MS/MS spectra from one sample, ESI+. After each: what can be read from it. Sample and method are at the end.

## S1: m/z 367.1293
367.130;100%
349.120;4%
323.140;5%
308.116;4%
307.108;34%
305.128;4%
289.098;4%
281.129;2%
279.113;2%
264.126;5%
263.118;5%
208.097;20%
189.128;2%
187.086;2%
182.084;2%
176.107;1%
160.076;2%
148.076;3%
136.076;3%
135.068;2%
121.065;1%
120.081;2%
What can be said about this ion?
Best ion formula, uncertain: C20H19N2O5+. tR 2.7 min.
Assigned peaks: 120.081 C8H10N+; 121.065 C8H9O+; 136.076 C8H10NO+; 148.076 C9H10NO+; 160.076 C10H10NO+; 176.107 C11H14NO+; 187.086 C11H11N2O+; 208.097 C11H14NO3+; 263.118 C17H15N2O+; 264.126 C17H16N2O+•; 279.113 C17H15N2O2+ (C3H4O3 lost); 281.129 C17H17N2O2+ (C3H2O3 lost); 289.098 C18H13N2O2+ (C2H6O3 lost); 305.128 C19H17N2O2+ (CH2O3 lost); 307.108 C18H15N2O3+ (C2H4O2 lost); 308.116 C18H16N2O3+•; 323.140 C19H19N2O3+ (CO2 lost); 367.130 C20H19N2O5+ precursor

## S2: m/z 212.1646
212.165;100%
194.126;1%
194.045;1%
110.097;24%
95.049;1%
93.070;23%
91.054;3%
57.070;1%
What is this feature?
Composition C12H22NO2+; not identified further. tR 2.9 min.
Assigned peaks: 57.070 C4H9+; 91.054 C7H7+; 93.070 C7H9+; 95.049 C6H7O+; 110.097 C7H12N+; 212.165 C12H22NO2+ precursor

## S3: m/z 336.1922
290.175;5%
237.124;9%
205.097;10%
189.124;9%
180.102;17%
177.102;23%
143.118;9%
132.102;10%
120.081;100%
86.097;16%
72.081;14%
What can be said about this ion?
Ion C17H26N3O4+, likely [M+H]+ of C17H25N3O4; structure open. tR 3.0 min.
Assigned peaks: 72.081 C4H10N+; 86.097 C5H12N+; 120.081 C8H10N+; 132.102 C6H14NO2+; 143.118 C7H15N2O+; 177.102 C10H13N2O+; 180.102 C10H14NO2+; 189.124 C8H17N2O3+; 205.097 C11H13N2O2+; 237.124 C12H17N2O3+ (C5H9NO lost)
Chance of each structure for C17H25N3O4 [M+H]+: Gly-Phe-Leu, CC(C)CC(NC(=O)C(Cc1ccccc1)NC(=O)CN)C(=O)O: 20%; Gly-Phe-Ile, CCC(C)C(NC(=O)C(Cc1ccccc1)NC(=O)CN)C(=O)O: 6%; Phe-Gly-Leu, CC(C)CC(NC(=O)CNC(=O)C(N)Cc1ccccc1)C(=O)O: 3%; not listed: 71%

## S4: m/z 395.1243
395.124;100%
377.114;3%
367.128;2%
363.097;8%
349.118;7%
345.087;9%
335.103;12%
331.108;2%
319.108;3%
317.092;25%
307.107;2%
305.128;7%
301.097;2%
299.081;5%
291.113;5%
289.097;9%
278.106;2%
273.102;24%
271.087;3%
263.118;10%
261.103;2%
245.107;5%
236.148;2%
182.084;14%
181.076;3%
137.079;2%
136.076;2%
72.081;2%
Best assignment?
Ion C21H19N2O6+, likely [M+H]+ of C21H18N2O6; structure open. tR 2.8 min.
Assigned peaks: 72.081 C4H10N+; 136.076 C8H10NO+; 181.076 C12H9N2+; 182.084 C12H10N2+•; 245.107 C17H13N2+; 261.103 C17H13N2O+; 263.118 C17H15N2O+; 271.087 C18H11N2O+; 273.102 C18H13N2O+; 289.097 C18H13N2O2+; 291.113 C18H15N2O2+; 299.081 C19H11N2O2+ (C2H8O4 lost); 301.097 C19H13N2O2+ (C2H6O4 lost); 305.128 C19H17N2O2+ (C2H2O4 lost); 317.092 C19H13N2O3+ (C2H6O3 lost); 319.108 C19H15N2O3+ (C2H4O3 lost); 331.108 C20H15N2O3+ (CH2O2 + H2O lost); 335.103 C19H15N2O4+ (C2H4O2 lost); 345.087 C20H13N2O4+ (CH6O2 lost); 349.118 C20H17N2O4+ (CH2O2 lost); 363.097 C20H15N2O5+ (CH4O lost); 377.114 C21H17N2O5+ (H2O lost); 395.124 C21H19N2O6+ precursor

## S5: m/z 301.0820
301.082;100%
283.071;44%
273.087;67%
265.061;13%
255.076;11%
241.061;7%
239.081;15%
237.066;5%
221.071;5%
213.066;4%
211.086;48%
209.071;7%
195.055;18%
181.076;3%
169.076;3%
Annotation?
Composition C15H13N2O5+; not identified further. tR 2.8 min.
Assigned peaks: 169.076 C11H9N2+; 181.076 C12H9N2+; 195.055 C12H7N2O+; 209.071 C13H9N2O+ (C2H4O4 lost); 211.086 C13H11N2O+ (C2H2O4 lost); 213.066 C12H9N2O2+ (C3H4O3 lost); 221.071 C14H9N2O+ (CH4O4 lost); 237.066 C14H9N2O2+ (CH2O2 + H2O lost); 239.081 C14H11N2O2+ (CH2O3 lost); 241.061 C13H9N2O3+ (C2H4O2 lost); 255.076 C14H11N2O3+ (CH2O2 lost); 265.061 C15H9N2O3+ (2 H2O lost); 273.087 C14H13N2O4+ (CO lost); 283.071 C15H11N2O4+ (H2O lost); 301.082 C15H13N2O5+ precursor

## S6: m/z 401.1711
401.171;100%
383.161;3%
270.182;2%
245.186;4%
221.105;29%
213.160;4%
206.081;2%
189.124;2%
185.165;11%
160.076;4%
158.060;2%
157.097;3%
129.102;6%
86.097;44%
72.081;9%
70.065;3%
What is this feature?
Best ion formula, uncertain: C21H25N2O6+. tR 3.0 min.
Assigned peaks: 70.065 C4H8N+; 72.081 C4H10N+; 86.097 C5H12N+; 129.102 C6H13N2O+; 157.097 C7H13N2O2+; 158.060 C10H8NO+; 160.076 C10H10NO+; 189.124 C8H17N2O3+; 206.081 C11H12NO3+; 221.105 C12H15NO3+•; 383.161 C21H23N2O5+ (H2O lost); 401.171 C21H25N2O6+ precursor

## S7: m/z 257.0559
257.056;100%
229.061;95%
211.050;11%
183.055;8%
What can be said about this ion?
Ion C13H9N2O4+, likely [M+H]+ of C13H8N2O4; structure open. tR 3.1 min.
Assigned peaks: 183.055 C11H7N2O+ (C2H2O3 lost); 211.050 C12H7N2O2+ (CH2O2 lost); 229.061 C12H9N2O3+ (CO lost); 257.056 C13H9N2O4+ precursor
Chance of each structure for C13H8N2O4 [M+H]+: Phenacein, O=C(O)c1cc(=O)cc2[nH]c3c(O)cccc3nc1-2: 13%; O=C(O)c1cc(=O)c2c(ccc3c(=O)cc[nH]c32)[nH]1 (in silico): 3%; not listed: 84%

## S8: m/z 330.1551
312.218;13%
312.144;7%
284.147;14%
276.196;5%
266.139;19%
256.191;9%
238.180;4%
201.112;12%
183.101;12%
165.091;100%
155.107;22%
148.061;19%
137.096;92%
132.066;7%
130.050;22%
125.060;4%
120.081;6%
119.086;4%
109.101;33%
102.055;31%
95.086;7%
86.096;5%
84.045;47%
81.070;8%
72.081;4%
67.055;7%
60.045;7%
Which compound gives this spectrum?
Ion C15H24NO7+, likely [M+H]+ of C15H23NO7; structure open. tR 3.0 min.
Assigned peaks: 60.045 C2H6NO+; 67.055 C5H7+; 72.081 C4H10N+; 81.070 C6H9+; 84.045 C4H6NO+; 86.096 C5H12N+; 95.086 C7H11+; 102.055 C4H8NO2+; 109.101 C8H13+; 119.086 C9H11+; 120.081 C8H10N+; 125.060 C7H9O2+; 130.050 C5H8NO3+; 132.066 C5H10NO3+; 137.096 C9H13O+; 148.061 C5H10NO4+; 155.107 C9H15O2+; 165.091 C10H13O2+; 183.101 C10H15O3+; 201.112 C10H17O4+; 266.139 C14H20NO4+ (CH2O2 + H2O lost); 312.144 C15H22NO6+ (H2O lost)

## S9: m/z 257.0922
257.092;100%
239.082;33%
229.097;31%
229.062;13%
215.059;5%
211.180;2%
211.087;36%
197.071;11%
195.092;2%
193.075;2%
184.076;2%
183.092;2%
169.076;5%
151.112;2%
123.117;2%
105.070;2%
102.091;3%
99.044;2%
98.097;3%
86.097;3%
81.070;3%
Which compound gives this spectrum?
Composition C14H13N2O3+; not identified further. tR 2.8 min.
Assigned peaks: 81.070 C6H9+; 99.044 C5H7O2+; 105.070 C8H9+; 169.076 C11H9N2+ (C3H4O3 lost); 183.092 C12H11N2+ (C2H2O3 lost); 184.076 C12H10NO+ (C2H3NO2 lost); 193.075 C13H9N2+ (CH2O2 + H2O lost); 195.092 C13H11N2+ (CH2O3 lost); 197.071 C12H9N2O+ (C2H4O2 lost); 211.087 C13H11N2O+ (CH2O2 lost); 229.097 C13H13N2O2+ (CO lost); 239.082 C14H11N2O2+ (H2O lost); 257.092 C14H13N2O3+ precursor

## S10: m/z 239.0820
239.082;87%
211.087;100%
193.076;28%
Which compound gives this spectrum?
Composition C14H11N2O2+; not identified further. tR 2.8 min.
Assigned peaks: 193.076 C13H9N2+ (CH2O2 lost); 211.087 C13H11N2O+ (CO lost); 239.082 C14H11N2O2+ precursor

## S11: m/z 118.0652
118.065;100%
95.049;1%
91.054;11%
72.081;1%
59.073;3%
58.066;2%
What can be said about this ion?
Composition C8H8N+; not identified further. tR 3.0 min.
Assigned peaks: 91.054 C7H7+ (HCN lost); 118.065 C8H8N+ precursor

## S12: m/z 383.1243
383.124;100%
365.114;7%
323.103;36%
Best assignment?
Composition C20H19N2O6+; not identified further. tR 2.7 min.
Assigned peaks: 323.103 C18H15N2O4+ (C2H4O2 lost); 365.114 C20H17N2O5+ (H2O lost); 383.124 C20H19N2O6+ precursor

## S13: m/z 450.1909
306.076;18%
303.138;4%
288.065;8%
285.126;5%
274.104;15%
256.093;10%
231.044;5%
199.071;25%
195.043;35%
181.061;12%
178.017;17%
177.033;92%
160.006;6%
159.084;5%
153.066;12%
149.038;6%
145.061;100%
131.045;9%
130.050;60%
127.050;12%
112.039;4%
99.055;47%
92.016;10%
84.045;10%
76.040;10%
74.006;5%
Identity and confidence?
Ion C18H32N3O8S+, likely [M+H]+ of C18H31N3O8S; structure open. tR 2.7 min.
Assigned peaks: 74.006 C2H4NS+; 76.040 C2H6NO2+; 84.045 C4H6NO+; 92.016 C2H6NOS+; 99.055 C4H7N2O+; 112.039 C5H6NO2+; 127.050 C5H7N2O2+; 130.050 C5H8NO3+; 131.045 C4H7N2O3+; 145.061 C5H9N2O3+; 149.038 C4H9N2O2S+; 153.066 C7H9N2O2+; 159.084 C8H15OS+; 160.006 C5H6NO3S+; 178.017 C5H8NO4S+; 181.061 C8H9N2O3+; 199.071 C8H11N2O4+; 256.093 C10H14N3O5+; 274.104 C10H16N3O6+; 285.126 C13H21N2O3S+; 288.065 C10H14N3O5S+; 303.138 C13H23N2O4S+; 306.076 C10H16N3O6S+

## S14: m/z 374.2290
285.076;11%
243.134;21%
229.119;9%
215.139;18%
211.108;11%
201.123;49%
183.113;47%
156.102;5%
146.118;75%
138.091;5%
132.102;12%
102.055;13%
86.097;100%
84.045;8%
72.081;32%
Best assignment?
Ion C17H32N3O6+, likely [M+H]+ of C17H31N3O6; structure open. Class: Polypeptides. tR 3.0 min.
Assigned peaks: 72.081 C4H10N+; 84.045 C4H6NO+; 86.097 C5H12N+; 102.055 C4H8NO2+; 132.102 C6H14NO2+; 138.091 C8H12NO+; 146.118 C7H16NO2+; 156.102 C8H14NO2+; 183.113 C9H15N2O2+; 201.123 C9H17N2O3+; 211.108 C10H15N2O3+; 215.139 C10H19N2O3+; 229.119 C10H17N2O4+; 243.134 C11H19N2O4+

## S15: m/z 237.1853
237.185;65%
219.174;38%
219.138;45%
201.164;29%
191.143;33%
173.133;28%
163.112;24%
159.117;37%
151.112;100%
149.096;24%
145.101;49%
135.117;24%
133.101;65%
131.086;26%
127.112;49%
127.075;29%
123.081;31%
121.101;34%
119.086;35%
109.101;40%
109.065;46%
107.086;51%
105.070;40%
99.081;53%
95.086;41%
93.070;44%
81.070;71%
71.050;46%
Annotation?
Composition C15H25O2+; not identified further. tR 2.9 min.
Assigned peaks: 71.050 C4H7O+; 81.070 C6H9+; 93.070 C7H9+; 95.086 C7H11+; 99.081 C6H11O+; 105.070 C8H9+; 107.086 C8H11+; 109.065 C7H9O+; 109.101 C8H13+; 119.086 C9H11+; 123.081 C8H11O+; 127.075 C7H11O2+; 127.112 C8H15O+; 135.117 C10H15+; 149.096 C10H13O+ (C5H12O lost); 151.112 C10H15O+ (C5H10O lost); 159.117 C12H15+ (C3H10O2 lost); 163.112 C11H15O+ (C4H10O lost); 173.133 C13H17+ (C2H8O2 lost); 191.143 C13H19O+ (C2H6O lost); 201.164 C15H21+ (2 H2O lost); 219.174 C15H23O+ (H2O lost); 237.185 C15H25O2+ precursor

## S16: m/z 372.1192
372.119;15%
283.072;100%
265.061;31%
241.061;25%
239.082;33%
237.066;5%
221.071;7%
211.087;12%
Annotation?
Ion C18H18N3O6+, likely [M+H]+ of C18H17N3O6; structure open. tR 2.8 min.
Assigned peaks: 211.087 C13H11N2O+; 221.071 C14H9N2O+; 237.066 C14H9N2O2+; 239.082 C14H11N2O2+; 241.061 C13H9N2O3+; 265.061 C15H9N2O3+; 283.072 C15H11N2O4+ (C3H7NO2 lost); 372.119 C18H18N3O6+ precursor
Chance of each structure for C18H17N3O6 [M+H]+: CC(NC(=O)CC(O)c1nc(C(=O)O)cc2c1[nH]c1ccccc12)C(=O)O (in silico): 18%; not listed: 82%

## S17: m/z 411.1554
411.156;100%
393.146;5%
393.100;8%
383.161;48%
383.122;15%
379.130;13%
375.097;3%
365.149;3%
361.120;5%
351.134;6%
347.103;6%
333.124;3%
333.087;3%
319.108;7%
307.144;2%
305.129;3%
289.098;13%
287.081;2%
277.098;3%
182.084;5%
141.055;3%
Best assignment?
Ion C22H23N2O6+, likely [M+H]+ of C22H22N2O6; structure open. tR 3.1 min.
Assigned peaks: 141.055 C7H9O3+; 182.084 C12H10N2+•; 277.098 C17H13N2O2+; 289.098 C18H13N2O2+; 305.129 C19H17N2O2+; 307.144 C19H19N2O2+; 319.108 C19H15N2O3+ (C3H8O3 lost); 333.087 C19H13N2O4+ (C3H10O2 lost); 333.124 C20H17N2O3+ (C2H6O3 lost); 347.103 C20H15N2O4+ (C2H8O2 lost); 351.134 C20H19N2O4+ (C2H4O2 lost); 361.120 C21H17N2O4+ (CH6O2 lost); 365.149 C21H21N2O4+ (CH2O2 lost); 379.130 C21H19N2O5+ (CH4O lost); 383.161 C21H23N2O5+ (CO lost); 393.146 C22H21N2O5+ (H2O lost); 411.156 C22H23N2O6+ precursor
Chance of each structure for C22H22N2O6 [M+H]+: COC(=O)C1=COC(C)C(CO)C1Cc1nc(C(=O)O)cc2c1[nH]c1ccccc12 (in silico): 11%; COCCC1(O)C(=O)OCC2=C1C(OC)C1c3nc4ccccc4cc3CN1C2=O: 3%; not listed: 86%

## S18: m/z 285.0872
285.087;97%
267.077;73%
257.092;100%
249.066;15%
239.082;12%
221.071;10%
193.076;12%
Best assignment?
Ion C15H13N2O4+, likely [M+H]+ of C15H12N2O4; structure open. tR 2.7 min.
Assigned peaks: 193.076 C13H9N2+ (C2H4O4 lost); 221.071 C14H9N2O+ (CH2O2 + H2O lost); 239.082 C14H11N2O2+ (CH2O2 lost); 249.066 C15H9N2O2+ (2 H2O lost); 257.092 C14H13N2O3+ (CO lost); 267.077 C15H11N2O3+ (H2O lost); 285.087 C15H13N2O4+ precursor
Chance of each structure for C15H12N2O4 [M+H]+: 1-(2-carboxyethyl)-3-carboxy-beta-carboline, O=C(O)CCc1nc(C(=O)O)cc2c1[nH]c1ccccc12: 48%; not listed: 52%

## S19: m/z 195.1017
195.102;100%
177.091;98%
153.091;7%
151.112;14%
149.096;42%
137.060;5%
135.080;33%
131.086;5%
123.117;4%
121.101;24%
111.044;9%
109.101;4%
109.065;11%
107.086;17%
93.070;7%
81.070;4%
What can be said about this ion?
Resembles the [M+H]+ spectrum of Terrecyclic Acid (C=C1C(=O)CC2C3CCC(C(=O)O)C12CC3(C)C, m/z 249.1485); the precursor differs by -C4H6. Formula C11H14O3, [M+H]+. Treat the relationship as a lead only. tR 3.0 min.
Assigned peaks: 81.070 C6H9+; 93.070 C7H9+; 107.086 C8H11+ (C3H4O3 lost); 109.065 C7H9O+ (C4H6O2 lost); 111.044 C6H7O2+ (C5H8O lost); 131.086 C10H11+ (CH2O2 + H2O lost); 135.080 C9H11O+ (C2H4O2 lost); 149.096 C10H13O+ (CH2O2 lost); 153.091 C9H13O2+ (C2H2O lost); 177.091 C11H13O2+ (H2O lost); 195.102 C11H15O3+ precursor

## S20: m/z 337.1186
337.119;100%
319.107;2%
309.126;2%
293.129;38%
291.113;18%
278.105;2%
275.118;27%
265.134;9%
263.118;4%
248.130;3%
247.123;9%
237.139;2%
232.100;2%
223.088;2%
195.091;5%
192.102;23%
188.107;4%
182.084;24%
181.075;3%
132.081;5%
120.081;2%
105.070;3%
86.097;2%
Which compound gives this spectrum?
Ion C19H17N2O4+, likely [M+H]+ of C19H16N2O4; structure open. tR 2.9 min.
Assigned peaks: 105.070 C8H9+; 120.081 C8H10N+; 132.081 C9H10N+; 181.075 C12H9N2+; 182.084 C12H10N2+•; 195.091 C13H11N2+; 237.139 C16H17N2+ (C3O4 lost); 247.123 C17H15N2+ (C2H2O4 lost); 263.118 C17H15N2O+ (C2H2O3 lost); 265.134 C17H17N2O+ (C2O3 lost); 275.118 C18H15N2O+ (CH2O3 lost); 291.113 C18H15N2O2+ (CH2O2 lost); 293.129 C18H17N2O2+ (CO2 lost); 319.107 C19H15N2O3+ (H2O lost); 337.119 C19H17N2O4+ precursor
Chance of each structure for C19H16N2O4 [M+H]+: CCC1(O)C(=O)OCc2c1cc1n(c2=O)Cc2c-1[nH]c1ccccc21: 18%; CC1=C(C=C2c3nc4ccccc4cc3CN2C=O)C(O)C(=O)OC1: 11%; O=C(O)C1=COC(O)C2Cn3ccc4c5ccccc5nc-4c3CC12: 11%; COC1C(=O)OCC2=C1C=C1c3nc4ccccc4cc3CN1C2O: 11%; C=CC=c1cc2c(nc1=CC)-c1cc3c(c(=O)n1C2)COC(=O)C3O: 6%; not listed: 43%

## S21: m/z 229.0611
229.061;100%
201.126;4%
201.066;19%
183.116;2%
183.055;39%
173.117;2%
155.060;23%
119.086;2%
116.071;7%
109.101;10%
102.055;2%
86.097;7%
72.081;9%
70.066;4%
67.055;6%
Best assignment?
Ion C12H9N2O3+, likely [M+H]+ of C12H8N2O3; structure open. tR 3.1 min.
Assigned peaks: 155.060 C10H7N2+ (C2H2O3 lost); 183.055 C11H7N2O+ (CH2O2 lost); 201.066 C11H9N2O2+ (CO lost); 229.061 C12H9N2O3+ precursor
Chance of each structure for C12H8N2O3 [M+H]+: 1-hydroxy-9H-pyrido[3,4-b]indole-3-carboxylic acid, O=C(O)c1cc2c([nH]c3ccccc32)c(O)n1: 35%; not listed: 65%

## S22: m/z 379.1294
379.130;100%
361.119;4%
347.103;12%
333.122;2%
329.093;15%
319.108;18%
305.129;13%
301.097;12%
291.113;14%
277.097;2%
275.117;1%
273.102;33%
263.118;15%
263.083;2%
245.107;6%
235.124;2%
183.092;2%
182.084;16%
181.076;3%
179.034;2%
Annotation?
Composition C21H19N2O5+; not identified further. tR 3.0 min.
Assigned peaks: 179.034 C9H7O4+; 181.076 C12H9N2+; 182.084 C12H10N2+•; 183.092 C12H11N2+; 235.124 C16H15N2+; 245.107 C17H13N2+; 263.118 C17H15N2O+; 273.102 C18H13N2O+; 275.117 C18H15N2O+; 277.097 C17H13N2O2+; 291.113 C18H15N2O2+ (C3H4O3 lost); 301.097 C19H13N2O2+ (C2H6O3 lost); 305.129 C19H17N2O2+ (C2H2O3 lost); 319.108 C19H15N2O3+ (C2H4O2 lost); 329.093 C20H13N2O3+ (CH6O2 lost); 347.103 C20H15N2O4+ (CH4O lost); 361.119 C21H17N2O4+ (H2O lost); 379.130 C21H19N2O5+ precursor

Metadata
Source given for the study: environmental samples
Instrument: Q Exactive
Preparation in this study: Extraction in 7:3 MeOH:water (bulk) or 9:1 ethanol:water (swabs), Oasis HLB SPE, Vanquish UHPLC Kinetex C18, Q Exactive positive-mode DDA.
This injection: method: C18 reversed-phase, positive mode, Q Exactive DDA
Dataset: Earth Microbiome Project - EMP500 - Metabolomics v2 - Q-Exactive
